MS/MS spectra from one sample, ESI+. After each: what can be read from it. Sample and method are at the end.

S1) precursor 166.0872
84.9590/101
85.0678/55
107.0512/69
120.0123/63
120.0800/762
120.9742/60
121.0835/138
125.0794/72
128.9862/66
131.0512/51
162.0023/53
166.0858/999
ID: Likely formula C9H11NO2 ([M+H]+, ion C9H12NO2+). Elutes at 51 s.
Ranked candidates: Cinnamic acid, O=C(O)C=Cc1ccccc1 as [M+NH4]+ 0.14 | Phenylalanine, NC(Cc1ccccc1)C(=O)O as [M+H]+ 0.03 | none of these 0.83
Annotated peaks: m/z 120.0800 C8H10N+ | m/z 166.0858 C9H12NO2+ precursor

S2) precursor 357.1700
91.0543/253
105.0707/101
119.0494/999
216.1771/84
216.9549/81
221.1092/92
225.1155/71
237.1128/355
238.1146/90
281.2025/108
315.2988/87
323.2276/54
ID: Ion formula C21H25O5+; adduct and structure open. Elutes at 331 s.
Ranked candidates for C21H24O5 [M+H]+: 3-(3-benzoyloxypropoxy)propyl 4-methylbenzoate, Cc1ccc(C(=O)OCCCOCCCOC(=O)c2ccccc2)cc1 0.05 | CCOC(C)(CC(=O)OC)c1ccc(OC2COc3ccccc32)cc1 0.05 | none of these 0.90
Annotated peaks: m/z 91.0543 C7H7+ | m/z 105.0707 C8H9+ | m/z 119.0494 C8H7O+ | m/z 237.1128 C13H17O4+

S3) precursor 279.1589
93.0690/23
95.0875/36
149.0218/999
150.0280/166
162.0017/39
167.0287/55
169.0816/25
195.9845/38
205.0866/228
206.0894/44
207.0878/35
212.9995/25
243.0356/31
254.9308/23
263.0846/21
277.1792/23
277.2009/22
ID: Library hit: Dibutyl phthalate; C16H22O4; [M+H]+; C(CCC)OC(=O)c1ccccc1C(=O)OCCCC. Alternative with the same formula: Diisobutyl phthalate (CC(C)COC(=O)c1ccccc1C(=O)OCC(C)C). Class: Benzenoids > Benzene and substituted derivatives. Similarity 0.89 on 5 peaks. Elutes at 377 s.
Annotated peaks: m/z 205.0866 C12H13O3+

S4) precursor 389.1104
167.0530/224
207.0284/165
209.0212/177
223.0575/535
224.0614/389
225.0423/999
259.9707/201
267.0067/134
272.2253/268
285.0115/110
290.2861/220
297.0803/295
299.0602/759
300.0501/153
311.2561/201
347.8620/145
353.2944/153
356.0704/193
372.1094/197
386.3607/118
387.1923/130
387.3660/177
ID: Ion formula C20H16F3N2O3+; adduct and structure open. Elutes at 378 s.
Ranked candidates for C20H17F3N2O4 [M+H-H2O]+: floctafenine, O=C(OCC(O)CO)c1ccccc1Nc1ccnc2c(C(F)(F)F)cccc12 0.13 | none of these 0.87
Annotated peaks: m/z 167.0530 C9H7F2N+• | m/z 207.0284 C11H4F3N+• | m/z 209.0212 C11H4F3O+ | m/z 225.0423 C13H7NO3+• | m/z 297.0803 C20H10FN2+ | m/z 299.0602 C16H9F2N2O2+ | m/z 372.1094 C20H15F3N2O2+•

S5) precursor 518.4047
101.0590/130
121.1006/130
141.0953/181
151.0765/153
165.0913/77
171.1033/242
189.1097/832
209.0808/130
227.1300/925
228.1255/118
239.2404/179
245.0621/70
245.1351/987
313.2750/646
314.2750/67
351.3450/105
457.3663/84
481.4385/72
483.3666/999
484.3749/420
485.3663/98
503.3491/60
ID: Ion formula C28H56NO7+; adduct and structure open. Class: Glycerolipids. Elutes at 462 s.
Annotated peaks: m/z 101.0590 C5H9O2+ | m/z 121.1006 C9H13+ | m/z 165.0913 C10H13O2+ | m/z 171.1033 C12H13N+• | m/z 209.0808 C11H13O4+ | m/z 227.1300 C15H17NO+• | m/z 313.2750 C19H37O3+ | m/z 483.3666 C28H51O6+

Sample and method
Organism or sample type: Homo sapiens
Mass spectrometer: maXis
Preparation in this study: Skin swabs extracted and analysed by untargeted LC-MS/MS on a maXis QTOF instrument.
Clinical group: healthy
Material: skin swab
Dataset: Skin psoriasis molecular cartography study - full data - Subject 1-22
